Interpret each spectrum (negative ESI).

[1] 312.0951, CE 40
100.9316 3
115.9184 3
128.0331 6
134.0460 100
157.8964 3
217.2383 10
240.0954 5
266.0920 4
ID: Composition C11H14N5O6-; not identified further. Estimated probability 1.00. Observed at 1.8 min.
Peaks: 240.0954 C10H14N3O4-

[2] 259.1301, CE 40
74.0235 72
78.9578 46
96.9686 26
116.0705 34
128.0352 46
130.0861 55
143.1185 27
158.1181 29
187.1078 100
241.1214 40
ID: No confident match or formula. Observed at 1.8 min.

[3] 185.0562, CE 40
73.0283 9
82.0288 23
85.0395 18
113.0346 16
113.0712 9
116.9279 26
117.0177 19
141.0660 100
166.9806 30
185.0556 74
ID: Composition C7H9N2O4-; not identified further. Likely class: Carboxylic acids and derivatives. May be an in-source fragment. Estimated probability 1.00. Observed at 1.8 min.
Peaks: 73.0283 C3H5O2-; 82.0288 C4H4NO-; 85.0395 C3H5N2O-; 113.0346 C4H5N2O2-; 113.0712 C5H9N2O-; 117.0177 C4H5O4-; 141.0660 C6H9N2O2-; 185.0556 C7H9N2O4- precursor

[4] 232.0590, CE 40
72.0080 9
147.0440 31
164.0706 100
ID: Best structure, with high confidence: Phenylalanine, NC(Cc1ccccc1)C(=O)O (C9H11NO2, [M-H+HCOONa]-). Likely class: Carboxylic acids and derivatives. This ion alone may not settle the call. Estimated probability 0.90. Observed at 1.8 min.
Peaks: 72.0080 C2H2NO2-; 147.0440 C9H7O2- (piece *C(Cc1ccccc1)C(=O)O); 164.0706 C9H10NO2-

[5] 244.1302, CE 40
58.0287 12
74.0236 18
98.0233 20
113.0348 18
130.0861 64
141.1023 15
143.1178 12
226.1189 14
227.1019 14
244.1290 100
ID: Composition C10H18N3O4-; not identified further. Estimated probability 1.00. Observed at 1.8 min.
Peaks: 58.0287 C2H4NO-; 74.0236 C2H4NO2-; 98.0233 C4H4NO2-; 113.0348 C4H5N2O2-; 130.0861 C6H12NO2-; 141.1023 C7H13N2O-; 143.1178 C7H15N2O-; 226.1189 C10H16N3O3-; 227.1019 C10H15N2O4-; 244.1290 C10H18N3O4- precursor

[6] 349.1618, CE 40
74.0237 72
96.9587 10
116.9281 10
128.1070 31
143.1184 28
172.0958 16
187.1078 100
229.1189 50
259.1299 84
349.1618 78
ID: C14H25N2O8-; most likely C14H26N2O8 as [M-H]-. No structure assigned. Likely class: Carboxylic acids and derivatives. Estimated probability 0.98. Observed at 1.8 min.
Peaks: 74.0237 C2H4NO2-; 128.1070 C7H14NO-; 143.1184 C7H15N2O-; 172.0958 C8H14NO3-; 187.1078 C8H15N2O3-; 229.1189 C10H17N2O4-; 349.1618 C14H25N2O8- precursor

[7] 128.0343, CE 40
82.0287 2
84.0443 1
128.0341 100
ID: Composition C5H6NO3-; not identified further. Estimated probability 1.00. Observed at 1.8 min.
Peaks: 82.0287 C4H4NO-; 84.0443 C4H6NO-; 128.0341 C5H6NO3- precursor

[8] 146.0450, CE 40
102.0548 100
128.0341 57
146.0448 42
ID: Best structure, with high confidence: glutamic acid, NC(CCC(=O)O)C(=O)O (C5H9NO4, [M-H]-). Estimated probability 0.96. Observed at 1.8 min.
Possible structures for C5H9NO4 [M-H]- (probability): glutamic acid, NC(CCC(=O)O)C(=O)O 96%; not listed 4%
Peaks: 102.0548 C4H8NO2-; 128.0341 C5H6NO3-; 146.0448 C5H8NO4- precursor

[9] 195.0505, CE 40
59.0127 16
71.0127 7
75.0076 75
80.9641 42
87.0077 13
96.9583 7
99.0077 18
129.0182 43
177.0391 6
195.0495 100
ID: Tentative: Gluconic acid (C6H12O7, [M-H]-), O=C(O)C(O)C(O)C(O)C(O)CO, or a close isomer. Observed at 1.8 min.
Peaks: 59.0127 C2H3O2-; 71.0127 C3H3O2-; 75.0076 C2H3O3-; 87.0077 C3H3O3-; 99.0077 C4H3O3-; 129.0182 C5H5O4-; 177.0391 C6H9O6-; 195.0495 C6H11O7- precursor

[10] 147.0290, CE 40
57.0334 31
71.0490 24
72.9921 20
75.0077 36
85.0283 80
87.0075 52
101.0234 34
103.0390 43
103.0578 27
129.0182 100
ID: Composition C5H7O5-; not identified further. Likely class: Fatty Acyls. Estimated probability 1.00. Observed at 1.8 min.
Peaks: 57.0334 C3H5O-; 72.9921 C2HO3-; 75.0077 C2H3O3-; 85.0283 C4H5O2-; 87.0075 C3H3O3-; 101.0234 C4H5O3-; 103.0390 C4H7O3-; 129.0182 C5H5O4-

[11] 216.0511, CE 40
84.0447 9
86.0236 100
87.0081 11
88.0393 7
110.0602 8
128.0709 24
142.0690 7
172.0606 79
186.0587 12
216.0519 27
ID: Composition C8H10NO6-; not identified further. Likely class: Carboxylic acids and derivatives. Estimated probability 1.00. Observed at 1.8 min.
Peaks: 84.0447 C4H6NO-; 86.0236 C3H4NO2-; 87.0081 C3H3O3-; 88.0393 C3H6NO2-; 110.0602 C6H8NO-; 128.0709 C6H10NO2-; 172.0606 C7H10NO4-; 216.0519 C8H10NO6- precursor

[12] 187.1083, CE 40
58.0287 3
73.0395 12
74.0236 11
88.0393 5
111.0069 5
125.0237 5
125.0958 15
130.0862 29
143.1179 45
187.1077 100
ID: Composition C8H15N2O3-; not identified further. May be an in-source fragment. Estimated probability 0.92. Observed at 1.8 min.
Peaks: 58.0287 C2H4NO-; 73.0395 C2H5N2O-; 74.0236 C2H4NO2-; 88.0393 C3H6NO2-; 130.0862 C6H12NO2-; 143.1179 C7H15N2O-; 187.1077 C8H15N2O3- precursor

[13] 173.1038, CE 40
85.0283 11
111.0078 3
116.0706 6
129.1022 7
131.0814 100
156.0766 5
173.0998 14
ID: C6H13N4O2-; most likely C6H14N4O2 as [M-H]-. No structure assigned. Estimated probability 0.99. Observed at 1.8 min.
Possible structures for C6H14N4O2 [M-H]- (probability): Arginine, NC(N)=NCCCC(N)C(=O)O 46%; not listed 54%
Peaks: 85.0283 C4H5O2-; 116.0706 C5H10NO2-; 131.0814 C5H11N2O2-; 156.0766 C6H10N3O2-

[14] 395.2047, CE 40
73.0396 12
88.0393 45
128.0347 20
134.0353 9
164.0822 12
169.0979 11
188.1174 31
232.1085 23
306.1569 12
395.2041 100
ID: C17H27N6O5-; most likely C17H28N6O5 as [M-H]-. No structure assigned. Likely class: Polypeptides. Estimated probability 0.99. Observed at 1.8 min.
Possible structures for C17H28N6O5 [M-H]- (probability): CC(C)CC(NC(=O)CN)C(=O)NC(Cc1cnc[nH]1)C(=O)NC(C)C(=O)O (in silico) 5%; CCC(C)C(NC(=O)CN)C(=O)NC(Cc1cnc[nH]1)C(=O)NC(C)C(=O)O (in silico) 5%; not listed 90%
Peaks: 73.0396 C2H5N2O-; 88.0393 C3H6NO2-; 128.0347 C5H6NO3-; 134.0353 C6H4N3O-; 164.0822 C8H10N3O-; 169.0979 C8H13N2O2-; 188.1174 C11H14N3-; 395.2041 C17H27N6O5- precursor

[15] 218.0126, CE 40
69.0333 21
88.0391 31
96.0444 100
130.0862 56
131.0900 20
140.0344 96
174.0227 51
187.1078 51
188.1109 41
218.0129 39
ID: C7H8NO5S-; most likely C7H9NO5S as [M-H]-. No structure assigned. Likely class: Carboxylic acids and derivatives. Estimated probability 0.95. Observed at 1.8 min.
Peaks: 69.0333 C4H5O-; 88.0391 C3H6NO2-; 96.0444 C5H6NO-; 140.0344 C6H6NO3-; 174.0227 C6H8NO3S-; 218.0129 C7H8NO5S- precursor

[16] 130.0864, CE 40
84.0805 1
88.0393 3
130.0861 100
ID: Composition C6H12NO2-; not identified further. Estimated probability 1.00. Observed at 1.9 min.
Peaks: 84.0805 C5H10N-; 88.0393 C3H6NO2-; 130.0861 C6H12NO2- precursor

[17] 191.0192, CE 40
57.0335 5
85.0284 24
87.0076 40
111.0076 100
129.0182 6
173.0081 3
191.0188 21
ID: Level 2: Citric acid | C6H8O7 | [M-H]- | O=C(O)CC(O)(CC(=O)O)C(=O)O. Compound class: Organic acids and derivatives / Carboxylic acids and derivatives. Observed at 1.9 min.
Peaks: 57.0335 C3H5O-; 85.0284 C4H5O2-; 87.0076 C3H3O3-; 111.0076 C5H3O3-; 129.0182 C5H5O4-; 173.0081 C6H5O6-; 191.0188 C6H7O7- precursor

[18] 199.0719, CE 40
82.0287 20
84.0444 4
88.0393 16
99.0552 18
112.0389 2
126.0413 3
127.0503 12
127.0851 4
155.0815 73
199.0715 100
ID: Composition C8H11N2O4-; not identified further. Likely class: Carboxylic acids and derivatives. Estimated probability 1.00. Observed at 1.9 min.
Peaks: 82.0287 C4H4NO-; 84.0444 C4H6NO-; 88.0393 C3H6NO2-; 99.0552 C4H7N2O-; 127.0503 C5H7N2O2-; 155.0815 C7H11N2O2-; 199.0715 C8H11N2O4- precursor

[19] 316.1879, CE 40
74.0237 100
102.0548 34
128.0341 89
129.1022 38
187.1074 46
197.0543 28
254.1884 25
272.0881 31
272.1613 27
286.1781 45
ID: C14H26N3O5-; most likely C14H27N3O5 as [M-H]-. No structure assigned. Estimated probability 0.95. Observed at 1.9 min.
Peaks: 74.0237 C2H4NO2-; 102.0548 C4H8NO2-; 128.0341 C5H6NO3-; 129.1022 C6H13N2O-; 187.1074 C8H15N2O3-

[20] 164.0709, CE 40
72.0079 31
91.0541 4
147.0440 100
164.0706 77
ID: Composition C9H10NO2-; not identified further. Likely class: Carboxylic acids and derivatives. Estimated probability 1.00. Observed at 1.9 min.
Peaks: 72.0079 C2H2NO2-; 147.0440 C9H7O2-; 164.0706 C9H10NO2- precursor

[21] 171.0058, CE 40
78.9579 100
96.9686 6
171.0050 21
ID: C3H8O6P-; most likely C3H9O6P as [M-H]-. No structure assigned. Estimated probability 1.00. Observed at 1.9 min.
Possible structures for C3H9O6P [M-H]- (probability): Glycerol 3-phosphate, O=P(O)(O)OCC(O)CO 22%; Glycerol 2-phosphate, O=P(O)(O)OC(CO)CO 18%; not listed 60%
Peaks: 78.9579 O3P-; 96.9686 H2O4P-; 171.0050 C3H8O6P- precursor

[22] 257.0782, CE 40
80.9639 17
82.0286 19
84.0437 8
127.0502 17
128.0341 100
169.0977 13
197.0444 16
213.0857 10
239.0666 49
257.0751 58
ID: Composition C10H13N2O6-; not identified further. Estimated probability 1.00. Observed at 1.9 min.
Peaks: 82.0286 C4H4NO-; 84.0437 C4H6NO-; 127.0502 C5H7N2O2-; 128.0341 C5H6NO3-; 169.0977 C8H13N2O2-; 197.0444 C9H9O5-; 213.0857 C9H13N2O4-; 239.0666 C10H11N2O5-; 257.0751 C10H13N2O6- precursor

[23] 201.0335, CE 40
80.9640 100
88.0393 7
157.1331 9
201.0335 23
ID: C7H9N2O3S-; most likely C7H10N2O3S as [M-H]-. No structure assigned. Estimated probability 0.97. Observed at 1.9 min.
Possible structures for C7H10N2O3S [M-H]- (probability): (4-aminoanilino)methanesulfonic acid, Nc1ccc(NCS(=O)(=O)O)cc1 14%; (2,5-diaminophenyl)methanesulfonic acid, Nc1ccc(N)c(CS(=O)(=O)O)c1 7%; not listed 79%
Peaks: 80.9640 HO3S-; 88.0393 C3H6NO2-; 201.0335 C7H9N2O3S- precursor

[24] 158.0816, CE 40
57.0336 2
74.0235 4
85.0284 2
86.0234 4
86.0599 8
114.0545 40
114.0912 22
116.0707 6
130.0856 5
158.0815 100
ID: Composition C7H12NO3-; not identified further. Estimated probability 1.00. Observed at 1.9 min.
Peaks: 57.0336 C3H5O-; 74.0235 C2H4NO2-; 85.0284 C4H5O2-; 86.0234 C3H4NO2-; 86.0599 C4H8NO-; 114.0545 C5H8NO2-; 114.0912 C6H12NO-; 116.0707 C5H10NO2-; 130.0856 C6H12NO2-; 158.0815 C7H12NO3- precursor

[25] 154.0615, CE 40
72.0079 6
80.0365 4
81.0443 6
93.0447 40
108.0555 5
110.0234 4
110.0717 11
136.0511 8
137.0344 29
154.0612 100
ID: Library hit: histidine; C6H9N3O2; [M-H]-; NC(Cc1c[nH]cn1)C(=O)O. Regioisomers cannot be ruled out by MS2. Observed at 1.9 min.
Peaks: 72.0079 C2H2NO2-; 81.0443 C4H5N2- (piece *Cc1c[nH]cn1); 93.0447 C5H5N2-; 108.0555 C5H6N3-; 110.0717 C5H8N3-; 136.0511 C6H6N3O-; 137.0344 C6H5N2O2-; 154.0612 C6H8N3O2- precursor

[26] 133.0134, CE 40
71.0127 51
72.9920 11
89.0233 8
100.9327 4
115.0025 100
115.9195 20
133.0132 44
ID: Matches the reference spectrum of Malic acid. Formula C4H6O5, ion [M-H]-, structure O=C(O)CC(O)C(=O)O. Observed at 1.9 min.
Peaks: 71.0127 C3H3O2-; 72.9920 C2HO3-; 89.0233 C3H5O3-; 115.0025 C4H3O4-; 133.0132 C4H5O5- precursor

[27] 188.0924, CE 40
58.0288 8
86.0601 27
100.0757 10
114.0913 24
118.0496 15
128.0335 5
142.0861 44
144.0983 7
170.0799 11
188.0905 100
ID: Composition C8H14NO4-; not identified further. Estimated probability 1.00. Observed at 1.9 min.
Peaks: 58.0288 C2H4NO-; 86.0601 C4H8NO-; 100.0757 C5H10NO-; 114.0913 C6H12NO-; 118.0496 C4H8NO3-; 128.0335 C5H6NO3-; 142.0861 C7H12NO2-; 170.0799 C8H12NO3-; 188.0905 C8H14NO4- precursor

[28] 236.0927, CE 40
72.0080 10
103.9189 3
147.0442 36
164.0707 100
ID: Composition C12H14NO4-; not identified further. Likely class: Carboxylic acids and derivatives. Estimated probability 1.00. Observed at 1.9 min.
Peaks: 72.0080 C2H2NO2-; 147.0442 C9H7O2-; 164.0707 C9H10NO2-

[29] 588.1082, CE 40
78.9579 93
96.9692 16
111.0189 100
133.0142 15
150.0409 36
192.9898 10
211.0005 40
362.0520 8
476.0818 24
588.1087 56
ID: Composition C19H23N7O13P-; not identified further. Estimated probability 0.97. Observed at 1.9 min.
Peaks: 78.9579 O3P-; 96.9692 H2O4P-; 111.0189 C4H3N2O2-; 150.0409 C5H4N5O-; 588.1087 C19H23N7O13P- precursor

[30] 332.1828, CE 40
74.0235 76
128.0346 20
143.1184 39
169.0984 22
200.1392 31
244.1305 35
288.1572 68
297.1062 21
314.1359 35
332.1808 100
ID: Composition C14H26N3O6-; not identified further. Likely class: Polypeptides. Estimated probability 1.00. Observed at 1.9 min.
Peaks: 74.0235 C2H4NO2-; 128.0346 C5H6NO3-; 143.1184 C7H15N2O-; 200.1392 C9H18N3O2-; 332.1808 C14H26N3O6- precursor

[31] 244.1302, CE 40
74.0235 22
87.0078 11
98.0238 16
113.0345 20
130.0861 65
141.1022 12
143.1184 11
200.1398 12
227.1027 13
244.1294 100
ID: Composition C10H18N3O4-; not identified further. Likely class: Carboxylic acids and derivatives. Estimated probability 1.00. Observed at 1.9 min.
Peaks: 74.0235 C2H4NO2-; 87.0078 C3H3O3-; 98.0238 C4H4NO2-; 113.0345 C4H5N2O2-; 130.0861 C6H12NO2-; 141.1022 C7H13N2O-; 143.1184 C7H15N2O-; 200.1398 C9H18N3O2-; 227.1027 C10H15N2O4-; 244.1294 C10H18N3O4- precursor

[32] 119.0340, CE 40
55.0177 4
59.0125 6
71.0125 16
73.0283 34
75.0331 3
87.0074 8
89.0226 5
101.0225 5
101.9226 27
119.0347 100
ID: Composition C4H7O4-; not identified further. Estimated probability 0.92. Observed at 1.9 min.
Peaks: 55.0177 C3H3O-; 59.0125 C2H3O2-; 71.0125 C3H3O2-; 73.0283 C3H5O2-; 87.0074 C3H3O3-; 89.0226 C3H5O3-; 101.0225 C4H5O3-; 119.0347 C4H7O4- precursor

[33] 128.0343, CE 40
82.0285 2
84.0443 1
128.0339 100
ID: Composition C5H6NO3-; not identified further. Likely class: Carboxylic acids and derivatives. Estimated probability 1.00. Observed at 1.9 min.
Peaks: 82.0285 C4H4NO-; 84.0443 C4H6NO-; 128.0339 C5H6NO3- precursor

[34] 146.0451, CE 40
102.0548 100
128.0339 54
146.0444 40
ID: Composition C5H8NO4-; not identified further. Likely class: Carboxylic acids and derivatives. Estimated probability 1.00. Observed at 1.9 min.
Peaks: 102.0548 C4H8NO2-; 128.0339 C5H6NO3-; 146.0444 C5H8NO4- precursor

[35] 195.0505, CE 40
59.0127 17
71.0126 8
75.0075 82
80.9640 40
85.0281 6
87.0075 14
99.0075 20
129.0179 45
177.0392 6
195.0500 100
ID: Formula C6H12O7, ion [M-H]-. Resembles Gluconic acid (O=C(O)C(O)C(O)C(O)C(O)CO) but not peak for peak; possibly an isomer. No standard was run, so an isomer is possible. Observed at 1.9 min.
Peaks: 59.0127 C2H3O2-; 71.0126 C3H3O2-; 75.0075 C2H3O3-; 85.0281 C4H5O2-; 87.0075 C3H3O3-; 99.0075 C4H3O3-; 129.0179 C5H5O4-; 177.0392 C6H9O6-; 195.0500 C6H11O7- precursor

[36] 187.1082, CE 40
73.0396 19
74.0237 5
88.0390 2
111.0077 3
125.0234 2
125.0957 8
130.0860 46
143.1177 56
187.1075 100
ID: Composition C8H15N2O3-; not identified further. Estimated probability 1.00. Observed at 1.9 min.
Peaks: 73.0396 C2H5N2O-; 74.0237 C2H4NO2-; 130.0860 C6H12NO2-; 143.1177 C7H15N2O-; 187.1075 C8H15N2O3- precursor

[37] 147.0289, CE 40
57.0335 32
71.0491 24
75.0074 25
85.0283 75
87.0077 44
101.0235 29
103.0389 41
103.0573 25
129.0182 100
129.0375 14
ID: Composition C5H7O5-; not identified further. Likely class: Fatty Acyls. Estimated probability 1.00. Observed at 1.9 min.
Peaks: 57.0335 C3H5O-; 75.0074 C2H3O3-; 85.0283 C4H5O2-; 87.0077 C3H3O3-; 101.0235 C4H5O3-; 103.0389 C4H7O3-; 129.0182 C5H5O4-

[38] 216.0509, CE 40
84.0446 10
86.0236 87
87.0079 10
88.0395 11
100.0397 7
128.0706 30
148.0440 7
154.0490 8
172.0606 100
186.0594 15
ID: Composition C8H10NO6-; not identified further. Estimated probability 1.00. Observed at 1.9 min.
Peaks: 84.0446 C4H6NO-; 86.0236 C3H4NO2-; 87.0079 C3H3O3-; 88.0395 C3H6NO2-; 100.0397 C4H6NO2-; 128.0706 C6H10NO2-; 154.0490 C7H8NO3-; 172.0606 C7H10NO4-
